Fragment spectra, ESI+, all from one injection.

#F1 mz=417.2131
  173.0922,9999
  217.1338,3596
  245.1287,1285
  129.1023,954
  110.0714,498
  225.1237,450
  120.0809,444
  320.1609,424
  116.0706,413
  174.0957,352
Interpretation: Likely formula C21H28N4O5 ([M+H]+, ion C21H29N4O5+). Elutes at 2.0 min.
Structure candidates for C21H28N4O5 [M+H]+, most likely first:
  O=C(O)CNC(=O)C1CCCN1C(=O)C(Cc1ccccc1)NC(=O)C1CCCN1 (52%)
  not listed (48%)
Assigned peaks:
  110.0714 C5H8N3+
  116.0706 C5H10NO2+
  173.0922 C7H13N2O3+
  217.1338 C13H17N2O+
  225.1237 C11H17N2O3+
  245.1287 C14H17N2O2+
  320.1609 C16H22N3O4+

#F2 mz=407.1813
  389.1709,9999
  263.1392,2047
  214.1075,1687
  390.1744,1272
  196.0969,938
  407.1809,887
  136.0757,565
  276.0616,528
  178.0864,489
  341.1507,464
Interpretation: Likely formula C20H26N2O7 ([M+H]+, ion C20H27N2O7+). Elutes at 1.3 min.
Assigned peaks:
  136.0757 C8H10NO+
  178.0864 C10H12NO2+
  196.0969 C10H14NO3+
  214.1075 C10H16NO4+
  263.1392 C14H19N2O3+
  341.1507 C19H21N2O4+
  389.1709 C20H25N2O6+
  407.1809 C20H27N2O7+ precursor

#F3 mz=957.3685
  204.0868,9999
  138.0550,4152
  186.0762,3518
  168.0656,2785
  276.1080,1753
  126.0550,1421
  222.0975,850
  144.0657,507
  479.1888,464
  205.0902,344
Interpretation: Ion formula C38H61N4O24+; adduct and structure open. Likely class: Organooxygen compounds. Elutes at 1.1 min.
Structure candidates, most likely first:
  CC(=O)NC1C(OC2C(CO)OC(OC3C(CO)OC(OC4C5COC(O5)C(NC(C)=O)C4OC(C)C(=O)O)C(NC(C)=O)C3O)C(NC(C)=O)C2OC(C)C(=O)O)OC(CO)C(O)C1O as [M+H]+ (27%)
  opyranose, CC(=O)NC1C(OC2C(CO)OC(OC3C(CO)OC(OC4C(CO)OC(O)C(NC(C)=O)C4OC(C)C(=O)O)C(NC(C)=O)C3O)C(NC(C)=O)C2OC(C)C(=O)O)OC(CO)C(O)C1O as [M+H-H2O]+ (11%)
  CC(=O)NC1C(O)OC(CO)C(OC2OC(CO)C(OC3OC(CO)C(OC4OC(CO)C(O)C(OC(C)C(=O)O)C4NC(C)=O)C(O)C3NC(C)=O)C(OC(C)C(=O)O)C2NC(C)=O)C1O as [M+H-H2O]+ (8%)
  not listed (54%)
Assigned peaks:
  126.0550 C6H8NO2+
  138.0550 C7H8NO2+
  144.0657 C6H10NO3+
  168.0656 C8H10NO3+
  186.0762 C8H12NO4+
  204.0868 C8H14NO5+
  222.0975 C8H16NO6+
  276.1080 C11H18NO7+

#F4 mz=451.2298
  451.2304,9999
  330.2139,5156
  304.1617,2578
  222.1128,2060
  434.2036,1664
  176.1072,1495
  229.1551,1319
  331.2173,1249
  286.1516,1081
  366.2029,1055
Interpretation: Likely formula C20H30N6O6 ([M+H]+, ion C20H31N6O6+). Elutes at 0.7 min.
Structure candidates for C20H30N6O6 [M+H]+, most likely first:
  Arg-Glu-Phe, NC(N)=NCCCC(N)C(=O)NC(CCC(=O)O)C(=O)NC(Cc1ccccc1)C(=O)O (49%)
  not listed (51%)
Assigned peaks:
  176.1072 C11H14NO+
  222.1128 C12H16NO3+
  229.1551 C11H21N2O3+
  286.1516 C11H20N5O4+
  304.1617 C11H22N5O5+
  330.2139 C14H28N5O4+
  366.2029 C18H28N3O5+
  434.2036 C20H28N5O6+
  451.2304 C20H31N6O6+ precursor

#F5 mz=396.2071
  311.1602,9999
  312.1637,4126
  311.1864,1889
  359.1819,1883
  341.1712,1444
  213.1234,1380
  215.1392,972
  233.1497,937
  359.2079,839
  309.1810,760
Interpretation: Not annotated. Elutes at 0.7 min.

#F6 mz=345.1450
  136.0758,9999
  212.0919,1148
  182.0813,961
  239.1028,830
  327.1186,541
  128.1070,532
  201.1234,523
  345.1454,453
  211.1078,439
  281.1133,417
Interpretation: Likely formula C18H20N2O5 ([M+H]+, ion C18H21N2O5+). Likely class: Carboxylic acids and derivatives. Elutes at 1.1 min.
Assigned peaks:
  128.1070 C7H14NO+
  136.0758 C8H10NO+
  182.0813 C9H12NO3+
  211.1078 C10H15N2O3+
  212.0919 C10H14NO4+
  239.1028 C11H15N2O4+
  281.1133 C13H17N2O5+
  345.1454 C18H21N2O5+ precursor

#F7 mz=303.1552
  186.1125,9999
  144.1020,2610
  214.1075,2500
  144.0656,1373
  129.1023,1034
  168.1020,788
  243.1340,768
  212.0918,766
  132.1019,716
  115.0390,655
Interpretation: Likely formula C13H22N2O6 ([M+H]+, ion C13H23N2O6+). Likely class: Carboxylic acids and derivatives. Elutes at 1.7 min.
Assigned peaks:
  115.0390 C5H7O3+
  132.1019 C6H14NO2+
  144.0656 C6H10NO3+
  144.1020 C7H14NO2+
  168.1020 C9H14NO2+
  186.1125 C9H16NO3+
  212.0918 C10H14NO4+
  214.1075 C10H16NO4+
  243.1340 C11H19N2O4+

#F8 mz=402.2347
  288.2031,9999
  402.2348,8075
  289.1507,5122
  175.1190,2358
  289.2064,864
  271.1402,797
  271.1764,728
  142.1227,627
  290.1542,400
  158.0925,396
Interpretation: Ion formula probably C17H32N5O6+. Elutes at 2.2 min.
Assigned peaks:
  142.1227 C8H16NO+
  175.1190 C6H15N4O2+
  271.1402 C11H19N4O4+
  271.1764 C12H23N4O3+
  288.2031 C12H26N5O3+
  289.1507 C11H21N4O5+
  402.2348 C17H32N5O6+ precursor

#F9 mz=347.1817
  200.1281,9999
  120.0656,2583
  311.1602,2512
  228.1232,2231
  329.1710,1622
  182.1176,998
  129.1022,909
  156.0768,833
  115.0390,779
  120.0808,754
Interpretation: Likely formula C15H26N2O7 ([M+H]+, ion C15H27N2O7+). Likely class: Carboxylic acids and derivatives. Elutes at 2.3 min.
Assigned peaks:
  115.0390 C5H7O3+
  182.1176 C10H16NO2+
  200.1281 C10H18NO3+
  228.1232 C11H18NO4+
  311.1602 C15H23N2O5+
  329.1710 C15H25N2O6+

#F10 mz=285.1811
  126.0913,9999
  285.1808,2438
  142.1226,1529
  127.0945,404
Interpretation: Likely formula C14H24N2O4 ([M+H]+, ion C14H25N2O4+). Elutes at 1.5 min.
Assigned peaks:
  126.0913 C7H12NO+
  142.1226 C8H16NO+
  285.1808 C14H25N2O4+ precursor

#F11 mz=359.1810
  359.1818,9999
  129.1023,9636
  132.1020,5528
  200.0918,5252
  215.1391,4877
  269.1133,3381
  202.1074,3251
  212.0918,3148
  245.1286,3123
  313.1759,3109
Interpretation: Likely formula C16H26N2O7 ([M+H]+, ion C16H27N2O7+). Elutes at 2.0 min.
Assigned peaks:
  132.1020 C6H14NO2+
  200.0918 C9H14NO4+
  202.1074 C9H16NO4+
  212.0918 C10H14NO4+
  215.1391 C10H19N2O3+
  245.1286 C14H17N2O2+
  269.1133 C12H17N2O5+
  313.1759 C15H25N2O5+
  359.1818 C16H27N2O7+ precursor

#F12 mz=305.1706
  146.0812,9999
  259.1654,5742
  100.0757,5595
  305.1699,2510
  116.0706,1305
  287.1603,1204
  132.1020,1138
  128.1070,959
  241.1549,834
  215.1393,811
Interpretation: Likely formula C13H24N2O6 ([M+H]+, ion C13H25N2O6+). Elutes at 1.1 min.
Assigned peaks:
  100.0757 C5H10NO+
  116.0706 C5H10NO2+
  128.1070 C7H14NO+
  132.1020 C6H14NO2+
  146.0812 C6H12NO3+
  215.1393 C10H19N2O3+
  241.1549 C12H21N2O3+
  259.1654 C12H23N2O4+
  287.1603 C13H23N2O5+
  305.1699 C13H25N2O6+ precursor

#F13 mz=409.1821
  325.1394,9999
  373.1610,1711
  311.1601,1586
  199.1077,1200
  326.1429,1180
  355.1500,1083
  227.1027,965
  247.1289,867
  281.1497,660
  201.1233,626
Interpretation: Likely formula C16H28N2O10 ([M+H]+, ion C16H29N2O10+). Elutes at 0.9 min.
Assigned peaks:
  199.1077 C9H15N2O3+
  201.1233 C9H17N2O3+
  227.1027 C10H15N2O4+
  247.1289 C10H19N2O5+
  281.1497 C14H21N2O4+
  311.1601 C15H23N2O5+
  325.1394 C15H21N2O6+
  355.1500 C16H23N2O7+
  373.1610 C16H25N2O8+

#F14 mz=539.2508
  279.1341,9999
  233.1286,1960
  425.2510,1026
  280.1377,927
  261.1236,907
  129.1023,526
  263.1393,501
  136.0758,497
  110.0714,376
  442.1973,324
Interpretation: Likely formula C28H34N4O7 ([M+H]+, ion C28H35N4O7+). Elutes at 2.2 min.
Structure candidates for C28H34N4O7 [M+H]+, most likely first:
  O=C(O)C(Cc1ccc(O)cc1)NC(=O)C1CCCN1C(=O)C(Cc1ccc(O)cc1)NC(=O)C1CCCN1 (in silico) (13%)
  O=C(O)C(Cc1ccccc1)NC(=O)C1CC(O)CN1C(=O)C(Cc1ccc(O)cc1)NC(=O)C1CCCN1 (in silico) (4%)
  not listed (83%)
Assigned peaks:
  136.0758 C8H10NO+
  233.1286 C13H17N2O2+
  261.1236 C14H17N2O3+
  263.1393 C14H19N2O3+
  279.1341 C14H19N2O4+

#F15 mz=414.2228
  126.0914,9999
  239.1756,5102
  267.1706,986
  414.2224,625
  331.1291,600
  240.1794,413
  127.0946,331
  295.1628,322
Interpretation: Unassigned. Elutes at 1.2 min.

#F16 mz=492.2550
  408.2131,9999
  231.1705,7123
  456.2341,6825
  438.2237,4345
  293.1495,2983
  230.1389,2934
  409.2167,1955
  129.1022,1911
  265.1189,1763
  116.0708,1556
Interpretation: Likely formula C21H37N3O10 ([M+H]+, ion C21H38N3O10+). Likely class: Carboxylic acids and derivatives. Elutes at 1.1 min.
Assigned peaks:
  116.0708 C5H10NO2+
  230.1389 C11H20NO4+
  231.1705 C11H23N2O3+
  265.1189 C13H17N2O4+
  408.2131 C20H30N3O6+
  438.2237 C21H32N3O7+
  456.2341 C21H34N3O8+

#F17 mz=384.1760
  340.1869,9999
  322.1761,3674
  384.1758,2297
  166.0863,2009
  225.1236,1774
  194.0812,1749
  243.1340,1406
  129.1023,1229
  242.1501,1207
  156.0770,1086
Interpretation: Ion formula C17H26N3O7+; adduct and structure open. Likely class: Carboxylic acids and derivatives. Elutes at 1.4 min.
Assigned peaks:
  156.0770 C6H10N3O2+
  166.0863 C9H12NO2+
  194.0812 C10H12NO3+
  225.1236 C11H17N2O3+
  242.1501 C11H20N3O3+
  243.1340 C11H19N2O4+
  322.1761 C16H24N3O4+
  340.1869 C16H26N3O5+
  384.1758 C17H26N3O7+ precursor

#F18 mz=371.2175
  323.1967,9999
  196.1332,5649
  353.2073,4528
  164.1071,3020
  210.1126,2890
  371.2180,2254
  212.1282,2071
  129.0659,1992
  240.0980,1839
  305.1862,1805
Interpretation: Ion formula C18H31N2O6+; adduct and structure open. Likely class: Carboxylic acids and derivatives. Elutes at 2.1 min.
Assigned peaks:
  129.0659 C5H9N2O2+
  164.1071 C10H14NO+
  196.1332 C11H18NO2+
  210.1126 C11H16NO3+
  212.1282 C11H18NO3+
  305.1862 C17H25N2O3+
  323.1967 C17H27N2O4+
  353.2073 C18H29N2O5+
  371.2180 C18H31N2O6+ precursor

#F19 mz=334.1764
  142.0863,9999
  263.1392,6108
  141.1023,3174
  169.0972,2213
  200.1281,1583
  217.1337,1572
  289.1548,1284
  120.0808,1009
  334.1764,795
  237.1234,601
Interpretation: Likely formula C17H23N3O4 ([M+H]+, ion C17H24N3O4+). Elutes at 2.0 min.
Assigned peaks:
  141.1023 C7H13N2O+
  142.0863 C7H12NO2+
  169.0972 C8H13N2O2+
  200.1281 C10H18NO3+
  217.1337 C13H17N2O+
  237.1234 C12H17N2O3+
  263.1392 C14H19N2O3+
  289.1548 C16H21N2O3+
  334.1764 C17H24N3O4+ precursor

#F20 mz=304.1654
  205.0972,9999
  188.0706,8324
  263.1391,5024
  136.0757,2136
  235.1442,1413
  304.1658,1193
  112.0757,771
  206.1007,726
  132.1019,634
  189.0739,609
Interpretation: Best formula C16H21N3O3 as [M+H]+; not identified further. Elutes at 2.2 min.
Assigned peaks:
  112.0757 C6H10NO+
  132.1019 C6H14NO2+
  136.0757 C8H10NO+
  188.0706 C11H10NO2+
  205.0972 C11H13N2O2+
  235.1442 C13H19N2O2+
  263.1391 C14H19N2O3+
  304.1658 C16H22N3O3+ precursor

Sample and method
Species: Bacillus sp. YR335
Acquired on: Q Exactive
Study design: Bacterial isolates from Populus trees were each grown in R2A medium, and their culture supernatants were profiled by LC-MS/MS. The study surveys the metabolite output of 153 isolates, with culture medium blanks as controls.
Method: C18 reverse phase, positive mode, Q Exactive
Material: culture supernatant
Medium: R2A
Extract: methanol-water (1:1)
Strain: Bacillus sp. YR335
Project: Populus trees 153 microbial isolates
